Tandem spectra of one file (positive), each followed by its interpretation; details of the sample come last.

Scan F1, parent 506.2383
313.180 100 C20H25O3+ (loss of C6H11NO6)
147.081 26 C10H11O+
295.169 18 C20H23O2+
179.107 10 C11H15O2+
135.081 9 C9H11O+
161.096 8 C11H13O+
314.183 7
267.175 7 C19H23O+
133.102 6 C10H13+
133.065 6 C9H9O+
175.112 5 C12H15O+
121.065 5 C8H9O+
141.018 4 C6H5O4+
85.029 4 C4H5O2+
251.201 4
447.347 3
93.070 3
95.086 3
81.070 2
107.085 2
159.029 2
95.049 2
113.023 1
231.138 1
249.164 1
165.092 1
277.159 1
119.086 1
Identity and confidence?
Ion C26H36NO9+, likely [M+NH4]+ of C26H32O9; structure open. Estimated probability 0.98. Retention 271 s.

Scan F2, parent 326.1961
95.086 100 C7H11+
130.050 69 C5H8NO3+ (loss of C12H20O2)
81.070 65 C6H9+
84.045 44 C4H6NO+
148.061 42 C5H10NO4+ (loss of C12H18O)
67.055 36 C5H7+
102.055 30 C4H8NO2+
109.101 27 C8H13+
95.049 23 C6H7O+
69.070 14 C5H9+
93.070 14 C7H9+
179.143 13 C12H19O+ (loss of C5H9NO4)
109.065 12 C7H9O+
55.055 11 C4H7+
119.086 11 C9H11+
234.186 11
79.055 10 C6H7+
161.133 9 C12H17+ (loss of C5H11NO5)
83.086 9 C6H11+
97.065 9 C6H9O+
105.070 8 C8H9+
91.054 8 C7H7+
55.018 7
107.086 7 C8H11+
121.101 7 C9H13+
135.117 6 C10H15+ (loss of C7H13NO5)
326.197 6 precursor
83.049 6 C5H7O+
57.070 6 C4H9+
151.148 6 C11H19+ (loss of C6H9NO5)
97.101 5
123.081 5 C8H11O+
133.101 5 C10H13+ (loss of C7H15NO5)
137.133 5 C10H17+ (loss of C7H11NO5)
85.029 4
69.034 4 C4H5O+
Identity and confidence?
Level 3: related to FA 16:3 amide of glutamic acid, with -C4H6 (-54.0470 Da). That gives C17H27NO5 ([M+H]+). The scaffold is a hypothesis. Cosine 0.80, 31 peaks. Retention 275 s.

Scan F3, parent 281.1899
281.190 100 precursor
147.117 50 C11H15+ (loss of C9H10O)
173.096 34 C12H13O+ (loss of C8H12)
199.148 19 C15H19+ (loss of C5H6O)
105.070 15 C8H9+ (loss of C12H16O)
133.065 11 C9H9O+ (loss of C11H16)
147.081 8 C10H11O+ (loss of C10H14)
109.101 7 C8H13+ (loss of C12H12O)
199.112 7 C14H15O+ (loss of C6H10)
119.086 7 C9H11+ (loss of C11H14O)
121.065 7 C8H9O+ (loss of C12H16)
107.086 6 C8H11+ (loss of C12H14O)
95.086 6 C7H11+ (loss of C13H14O)
95.049 5 C6H7O+ (loss of C14H18)
253.159 5 C18H21O+ (loss of C2H4)
81.070 5 C6H9+
91.054 5 C7H7+ (loss of C13H18O)
131.049 4 C9H7O+ (loss of C11H18)
81.034 4 C5H5O+
263.183 4
187.112 4 C13H15O+ (loss of C7H10)
171.117 4 C13H15+ (loss of C7H10O)
133.101 4 C10H13+ (loss of C10H12O)
93.070 4 C7H9+ (loss of C13H16O)
187.148 3 C14H19+ (loss of C6H6O)
69.070 3 C5H9+
159.081 3 C11H11O+ (loss of C9H14)
157.101 3 C12H13+ (loss of C8H12O)
145.101 3 C11H13+ (loss of C9H12O)
67.055 3 C5H7+
225.128 3 C16H17O+ (loss of C4H8)
145.065 3 C10H9O+ (loss of C10H16)
173.132 3 C13H17+ (loss of C7H8O)
253.195 3 C19H25+ (loss of CO)
235.149 3 C18H19+ (loss of C2H6O)
109.065 3 C7H9O+ (loss of C13H16)
Annotation?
The ion is C20H25O+. Estimated probability 1.00. Retention 274 s.

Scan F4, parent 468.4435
468.442 100 precursor
368.353 67 C23H46NO2+ (loss of C6H12O)
311.294 50 C20H39O2+ (loss of C9H19NO)
102.091 21 C5H12NO+
62.061 17 C2H8NO+
89.060 15
73.029 12 C3H5O2+
328.322 9 C20H42NO2+ (loss of C9H16O)
133.086 9
87.044 9 C4H7O2+
90.977 8
57.070 8 C4H9+
85.102 8 C6H13+
71.086 7 C5H11+
123.117 6 C9H15+
369.357 5
85.065 5 C5H9O+
81.070 3 C6H9+
83.086 2
312.299 2
64.978 2
115.076 2
240.153 2
177.113 2
423.329 2
59.050 2
84.081 2
283.175 2
404.125 1
405.725 1
84.102 1
57.084 1
57.073 1
Best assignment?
Ion C29H58NO3+, likely [M+H]+ of C29H57NO3; structure open. Likely class: Fatty Acyls. Estimated probability 0.92. Retention 385 s.
Candidates for C29H57NO3 [M+H]+, with the chance of each: CCCCCCCCCCCCCCCCCC(=O)OCCN1C(C)(C)CC(O)CC1(C)C 0.51; none of these 0.49

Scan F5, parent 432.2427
309.188 100 C18H29O2S+ (loss of C3H9NO4)
186.020 75
122.027 64 C3H8NO2S+
205.196 54 C15H25+
164.038 41 C5H10NO3S+
107.086 35 C8H11+
135.117 32 C10H15+
233.191 28 C16H25O+ (loss of C5H13NO5S)
279.179 27 C17H27OS+ (loss of C4H11NO5)
118.032 26 C4H8NOS+
291.176 24
125.042 24 C7H9S+
130.050 24 C5H8NO3+
251.200 23 C16H27O2+ (loss of C5H11NO4S)
121.101 23 C9H13+
119.086 23 C9H11+
152.032 22
95.086 21 C7H11+
215.180 21 C16H23+
263.183 20 C17H27S+ (loss of C4H11NO6)
109.101 19 C8H13+
211.079 19 C11H15O2S+
386.239 18
191.179 18 C14H23+
69.070 17 C5H9+
149.133 16 C11H17+
81.070 16 C6H9+
76.022 14 C2H6NS+
89.060 14
249.167 14 C16H25S+ (loss of C5H13NO6)
301.184 14 C16H29O3S+ (loss of C5H9NO3)
209.191 14 C14H25O+
414.301 13
93.070 13 C7H9+
269.212 13 C16H29O3+ (loss of C5H9NO3S)
97.065 13 C6H9O+
Annotation?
Ion C21H38NO6S+, likely [M+H]+ of C21H37NO6S; structure open. Estimated probability 0.92. Retention 283 s.

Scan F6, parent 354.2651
85.029 100 C4H5O2+
59.074 80
354.265 60 precursor
58.066 53 C3H8N+
95.086 13 C7H11+
295.190 11 C17H27O4+ (loss of C3H9N)
60.081 10 C3H10N+
109.101 9 C8H13+
81.070 9 C6H9+
144.102 6 C7H14NO2+
193.159 6 C13H21O+ (loss of C7H15NO3)
211.169 4 C13H23O2+ (loss of C7H13NO2)
69.070 3
67.055 3
175.149 3
151.149 3
165.164 3
197.081 2
169.050 2
83.086 2
93.070 2
107.086 2
123.117 2
55.055 2
119.086 2
133.101 2
105.070 1
121.101 1
95.049 1
86.032 1
109.065 1
123.081 1
57.034 1
71.050 1
97.101 1
What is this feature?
[M+H]+ of CAR 13:2, C20H35NO4 (rule-based lipid annotation). Retention 265 s.

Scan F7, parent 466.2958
325.274 100 C20H37O3+ (loss of C2H8NO4P)
126.022 27
466.299 16
95.086 14 C7H11+
81.070 12 C6H9+
69.070 12 C5H9+
121.101 12 C9H13+
135.117 11 C10H15+
83.086 10 C6H11+
341.285 8
97.101 8 C7H13+
326.278 7
109.101 7 C8H13+
149.133 7 C11H17+
323.273 6
107.086 6 C8H11+
67.055 6 C5H7+
93.070 5 C7H9+
57.070 5 C4H9+
57.034 4 C3H5O+
55.055 4 C4H7+
163.148 4
71.086 4
79.055 3
177.128 3
123.117 3
147.117 3
208.064 3
294.279 3
251.238 2
111.117 2
85.065 2
161.132 2
213.163 2
159.117 2
233.226 2
Annotation?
The ion is C22H45NO7P+. Likely class: Glycerophospholipids. Estimated probability 1.00. Retention 300 s.

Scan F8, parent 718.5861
60.045 100 C2H6NO+
538.520 66 C34H68NO3+ (loss of C6H12O6)
282.279 66 C18H36NO+
264.269 52 C18H34N+
300.290 45 C18H38NO2+
59.050 34 C3H7O+
556.530 29 C34H70NO4+ (loss of C6H10O5)
318.301 17 C18H40NO3+
256.264 16 C16H34NO+
520.509 15 C34H66NO2+ (loss of C6H14O7)
95.086 12 C7H11+
265.250 12
57.071 11 C4H9+
81.070 11 C6H9+
71.086 9 C5H11+
539.524 8
109.101 8 C8H13+
252.268 8 C17H34N+
69.070 7 C5H9+
57.034 6 C3H5O+
85.101 4 C6H13+
117.091 4
123.117 3
83.086 3
97.102 3
270.278 3
67.055 3
56.050 3
87.045 2
447.348 2
233.176 2
90.055 2
86.060 2
231.273 2
115.076 2
608.699 2
Best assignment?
Ion C40H80NO9+, likely [M+H]+ of C40H79NO9; structure open. Likely class: Fatty Acyls. Estimated probability 0.97. Retention 389 s.

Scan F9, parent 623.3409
255.211 100 C19H27+
273.221 23 C19H29O+
449.254 12 C25H37O7+ (loss of C8H14O4)
147.117 9 C11H15+
173.133 8 C13H17+
256.215 7
159.117 7 C12H15+
145.102 6 C11H13+
161.133 5 C12H17+
411.293 4
429.303 4
99.044 3
121.101 3
141.018 3
81.070 2
199.148 2
447.311 2
431.244 2
133.101 2
113.023 2
85.028 1
107.086 1
149.133 1
95.086 1
253.196 1
285.257 1
213.164 1
159.028 1
127.039 1
119.086 1
What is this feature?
Ion C33H51O11+, likely [M+H]+ of C33H50O11; structure open. Estimated probability 0.95. Retention 284 s.
Candidates for C33H50O11 [M+H]+, with the chance of each: CC1C2C(CC3C4CCC5CC(OC6OC(C(=O)O)C(O)C(O)C6O)CCC5(C)C4CCC32C)OC12CCC(C(=O)O)CO2 (in silico) 0.14; none of these 0.86

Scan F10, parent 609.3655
255.211 100 C19H27+
273.222 23 C19H29O+
449.253 18 C25H37O7+ (loss of C8H16O3)
147.117 12 C11H15+
159.117 8 C12H15+
173.133 8 C13H17+
145.102 7 C11H13+
256.214 7
161.132 7 C12H17+
397.312 6 C27H41O2+
85.065 6 C5H9O+
141.018 5 C6H5O4+
121.102 5 C9H13+
85.029 5 C4H5O2+
113.060 5 C6H9O2+
415.321 4 C27H43O3+ (loss of C6H10O7)
109.101 3
81.070 3
143.107 3
433.333 3
95.086 3
213.165 3
131.086 2
119.086 2
67.055 2
133.101 2
591.358 1
450.254 1
199.148 1
105.070 1
149.133 1
274.224 1
609.362 1 precursor
187.149 1
107.086 1
113.024 1
Best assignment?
Ion C33H53O10+, likely [M+H]+ of C33H52O10; structure open. Likely class: Steroids and steroid derivatives. Estimated probability 0.97. Retention 287 s.

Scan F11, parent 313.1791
147.081 100 C10H11O+ (loss of C10H14O2)
313.180 95 precursor
85.029 89 C4H5O2+
133.101 45 C10H13+ (loss of C10H12O3)
161.097 42 C11H13O+ (loss of C9H12O2)
179.107 35 C11H15O2+ (loss of C9H10O)
133.065 34 C9H9O+ (loss of C11H16O2)
135.081 31 C9H11O+ (loss of C11H14O2)
121.065 29 C8H9O+ (loss of C12H16O2)
175.112 28 C12H15O+ (loss of C8H10O2)
295.170 27 C20H23O2+ (loss of H2O)
81.034 26 C5H5O+
107.086 23 C8H11+
81.070 21 C6H9+
95.049 21 C6H7O+
93.070 19 C7H9+
119.086 15 C9H11+ (loss of C11H14O3)
267.174 15 C19H23O+ (loss of CH2O2)
255.159 15
95.086 14 C7H11+
149.096 13 C10H13O+ (loss of C10H12O2)
121.101 12 C9H13+ (loss of C11H12O3)
91.055 12 C7H7+
105.070 11 C8H9+
109.101 11 C8H13+
248.901 10
109.065 9 C7H9O+
285.149 6 C18H21O3+ (loss of C2H4)
79.054 6 C6H7+
67.055 6 C5H7+
117.070 6 C9H9+ (loss of C11H16O3)
296.169 6
266.910 5
69.070 5 C5H9+
151.112 5 C10H15O+ (loss of C10H10O2)
135.117 5 C10H15+ (loss of C10H10O3)
What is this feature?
The ion is C20H25O3+. Estimated probability 0.99. Retention 271 s.

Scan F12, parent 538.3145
353.306 100 C22H41O3+ (loss of C3H8NO6P)
69.070 12 C5H9+
83.086 11 C6H11+
95.086 10 C7H11+
81.070 10 C6H9+
354.309 9
97.101 8 C7H13+
135.117 6 C10H15+
57.070 6 C4H9+
121.101 6 C9H13+
109.101 5 C8H13+
57.034 5 C3H5O+
55.055 5 C4H7+
67.055 5 C5H7+
88.040 5 C3H6NO2+
93.070 4
71.086 4
107.086 4
149.133 3
111.117 3
366.300 3
85.101 3
279.268 2
79.054 2
111.081 2
447.346 2
282.279 2
97.065 2
123.117 2
242.284 1
261.258 1
106.050 1
Which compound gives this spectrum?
The ion is C25H49NO9P+. Likely class: Glycerophospholipids. Estimated probability 0.97. Retention 315 s.

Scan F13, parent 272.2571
272.259 100 precursor
244.264 53 C15H34NO+ (loss of CO)
62.061 32 C2H8NO+
57.071 28 C4H9+
71.086 22 C5H11+
72.045 22 C3H6NO+
90.055 20 C3H8NO2+ (loss of C13H26)
254.248 19 C16H32NO+ (loss of H2O)
209.095 18
95.086 16 C7H11+ (loss of C9H23NO2)
255.102 15
85.101 15 C6H13+ (loss of C10H21NO2)
81.070 13 C6H9+ (loss of C10H25NO2)
105.034 13
69.070 11 C5H9+
109.101 11 C8H13+ (loss of C8H21NO2)
254.082 6
97.102 6 C7H13+ (loss of C9H21NO2)
85.028 5 C4H5O2+ (loss of C12H29N)
121.101 4 C9H13+ (loss of C7H21NO2)
67.055 4 C5H7+
83.086 4 C6H11+ (loss of C10H23NO2)
161.133 4
130.050 4
93.070 4 C7H9+ (loss of C9H25NO2)
107.086 4 C8H11+ (loss of C8H23NO2)
208.005 3
155.975 3
55.055 3 C4H7+
135.116 3 C10H15+ (loss of C6H19NO2)
123.117 3 C9H15+ (loss of C7H19NO2)
219.140 3
118.958 3
105.069 3 C8H9+ (loss of C8H25NO2)
86.060 3 C4H8NO+ (loss of C12H26O)
235.207 3
Identity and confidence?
Level 3: NAE 14:0 | C16H33NO2 | [M+H]+. Retention 319 s.

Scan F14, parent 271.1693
253.160 100 C18H21O+ (loss of H2O)
157.065 92 C11H9O+ (loss of C7H14O)
95.086 86 C7H11+ (loss of C11H12O2)
81.070 75 C6H9+ (loss of C12H14O2)
159.081 69 C11H11O+ (loss of C7H12O)
133.065 60 C9H9O+ (loss of C9H14O)
57.070 54 C4H9+
83.086 52 C6H11+ (loss of C12H12O2)
271.169 49 precursor
197.096 43 C14H13O+ (loss of C4H10O)
130.050 42
93.070 40 C7H9+ (loss of C11H14O2)
69.070 35 C5H9+
107.086 32 C8H11+ (loss of C10H12O2)
97.101 31 C7H13+ (loss of C11H10O2)
213.164 30 C16H21+ (loss of C2H2O2)
109.101 29 C8H13+ (loss of C10H10O2)
97.065 28 C6H9O+ (loss of C12H14O)
225.092 28
235.134 27
121.102 25 C9H13+ (loss of C9H10O2)
71.086 17 C5H11+
147.117 17 C11H15+ (loss of C7H8O2)
84.045 17
253.195 16
55.055 16 C4H7+
213.128 15 C15H17O+ (loss of C3H6O)
105.070 15 C8H9+ (loss of C10H14O2)
135.117 14 C10H15+ (loss of C8H8O2)
201.128 14 C14H17O+ (loss of C4H6O)
254.081 14
171.117 14 C13H15+ (loss of C5H8O2)
105.034 13 C7H5O+ (loss of C11H18O)
67.055 13 C5H7+
79.054 12 C6H7+ (loss of C12H16O2)
217.196 12
What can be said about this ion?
Tentative composition C18H23O2+. Estimated probability 0.80. Retention 517 s.

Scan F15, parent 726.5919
264.269 100 C18H34N+
252.269 11 C17H34N+
59.050 10 C3H7O+
546.525 10 C36H68NO2+ (loss of C6H12O6)
282.279 9 C18H36NO+
265.273 8
87.044 4
528.516 3
119.086 2
117.091 2
57.034 2
82.065 2
547.529 1
121.101 1
What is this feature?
Fragments are those of a hexosylceramide. Mass fits HexCer 18:1;O2/18:1, C42H79NO8, as [M+H]+. Retention 407 s.

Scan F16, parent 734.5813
282.279 100 C18H36NO+
60.045 83 C2H6NO+
554.515 78 C34H68NO4+ (loss of C6H12O6)
264.269 52 C18H34N+
59.050 27 C3H7O+
300.289 27 C18H38NO2+
265.251 18
572.525 15 C34H70NO5+ (loss of C6H10O5)
536.505 13 C34H66NO3+ (loss of C6H14O7)
252.269 12 C17H34N+
555.520 12
272.258 8 C16H34NO2+
117.091 6 C6H13O2+
57.034 6 C3H5O+
86.060 6 C4H8NO+
83.086 6 C6H11+
69.070 6 C5H9+
270.278 6 C17H36NO+
283.283 6
95.086 5 C7H11+
81.070 5 C6H9+
131.034 5 C5H7O4+
87.044 5 C4H7O2+
90.055 5 C3H8NO2+
67.055 4 C5H7+
135.117 4 C10H15+
56.050 4
518.494 4
121.101 4
573.530 4
57.071 4
107.086 4
318.300 4
93.070 3
71.086 3
447.348 3
Best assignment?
Ion C40H80NO10+, likely [M+H]+ of C40H79NO10; structure open. Estimated probability 0.99. Retention 382 s.

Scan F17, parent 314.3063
85.029 100 C4H5O2+
314.306 61 precursor
284.295 19 C18H38NO+ (loss of CH2O)
296.294 18
95.086 16 C7H11+
255.161 15
272.259 13 C16H34NO2+ (loss of C3H6)
57.071 13 C4H9+
67.055 13 C5H7+
268.299 13 C18H38N+ (loss of CH2O2)
69.070 12 C5H9+
81.070 12 C6H9+
71.086 11 C5H11+
83.086 10 C6H11+
97.101 10 C7H13+
91.055 10 C7H7+
109.101 5 C8H13+
55.055 4 C4H7+
85.101 4 C6H13+
121.101 4 C9H13+ (loss of C10H27NO2)
157.050 4
73.029 4
279.233 4
187.112 4
273.261 4
107.086 4
123.117 3
93.070 3
266.284 3
60.045 3
254.248 3
135.117 3
86.060 3
153.128 3
95.050 3
56.050 3
Which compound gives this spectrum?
Tentative composition C19H40NO2+. Estimated probability 0.87. Retention 319 s.

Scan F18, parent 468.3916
89.060 100
133.086 61
283.175 54 C12H27O7+ (loss of C12H27N)
177.112 18
295.319 7
71.086 5 C5H11+
57.071 5 C4H9+
195.123 4 C8H19O5+
85.102 4 C6H13+
239.149 4
313.329 3
87.044 3
107.070 3
447.348 2
294.316 2
284.179 2
73.029 2
62.061 2
296.322 1
Annotation?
Ion C24H54NO7+, likely [M+NH4]+ of C24H50O7; structure open. Likely class: Organooxygen compounds. Estimated probability 0.90. Retention 327 s.
Candidates for C24H50O7 [M+NH4]+, with the chance of each: Hexaethylene glycol monododecyl ether, CCCCCCCCCCCCOCCOCCOCCOCCOCCOCCO 0.15; CCCCCCCCCCC(C)OCCOCCOCCOCCOCCOCCO (in silico) 0.05; CCCCCCCC(CCCC)OCCOCCOCCOCCOCCOCCO 0.04; none of these 0.76

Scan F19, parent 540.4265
340.322 100 C21H42NO2+
283.263 54 C18H35O2+
540.427 47 precursor
123.117 42 C9H15+
102.092 32 C5H12NO+
81.070 15 C6H9+
59.050 11 C3H7O+
341.326 7
84.081 6 C5H10N+
366.338 4 C23H44NO2+ (loss of C8H14O4)
95.086 4 C7H11+
103.039 4 C4H7O3+
117.091 4
57.070 4
62.060 4
300.289 3
284.266 3
71.086 2
67.055 2
87.044 2
89.060 2
447.346 1
133.086 1
128.107 1
Which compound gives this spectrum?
Ion C31H58NO6+, likely [M+H]+ of C31H57NO6; structure open. Likely class: Fatty Acyls. Estimated probability 0.95. Retention 332 s.
Candidates for C31H57NO6 [M+H]+, with the chance of each: CCCCCCCCCCCCCCCC(=O)OCCN1C(C)(C)CC(OC(=O)CCC(=O)O)CC1(C)C (in silico) 0.23; none of these 0.77

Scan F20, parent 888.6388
264.269 100 C18H34N+
546.526 16 C36H68NO2+
252.269 12 C17H34N+
282.279 10 C18H36NO+
265.272 8
528.515 6 C36H66NO+
59.050 4 C3H7O+
547.527 3
82.066 2
87.044 2
131.035 2
81.070 1
516.512 1
Identity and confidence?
Ion C48H90NO13+, likely [M+H]+ of C48H89NO13; structure open. Likely class: Sphingolipids. Estimated probability 0.96. Retention 389 s.

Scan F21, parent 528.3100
387.290 100 C25H39O3+ (loss of C2H8NO4P)
89.060 54
114.066 35
133.086 30
71.086 26 C5H11+
93.070 23 C7H9+
85.101 22 C6H13+
95.086 21 C7H11+
81.070 19 C6H9+
57.070 19 C4H9+
67.055 17 C5H7+
91.054 15 C7H7+
342.299 15
340.293 14
107.086 14 C8H11+
69.071 14 C5H9+
79.055 13 C6H7+
177.113 12
109.101 11 C8H13+
121.101 11 C9H13+
83.086 10 C6H11+
119.086 10 C9H11+
131.086 9 C10H11+
105.070 9 C8H9+
57.034 9 C3H5O+
133.101 8 C10H13+
120.966 6
447.348 5
55.055 5 C4H7+
117.070 5 C9H9+
341.297 5
164.009 4
85.028 4 C4H5O2+
388.290 3
242.285 3
145.101 3
What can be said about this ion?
Lipid: LPE 22:5 (C27H46NO7P, [M+H]+). Retention 304 s.

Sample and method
Organism: Homo sapiens
Acquired on: Q Exactive
Preparation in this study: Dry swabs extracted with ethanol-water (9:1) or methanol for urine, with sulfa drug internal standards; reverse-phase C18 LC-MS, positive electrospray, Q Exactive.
Material: urine
Clinical group: healthy
Extract: methanol
Method: C18 positive ESI, Q Exactive
Title: Amerindians UrbanizationGradient
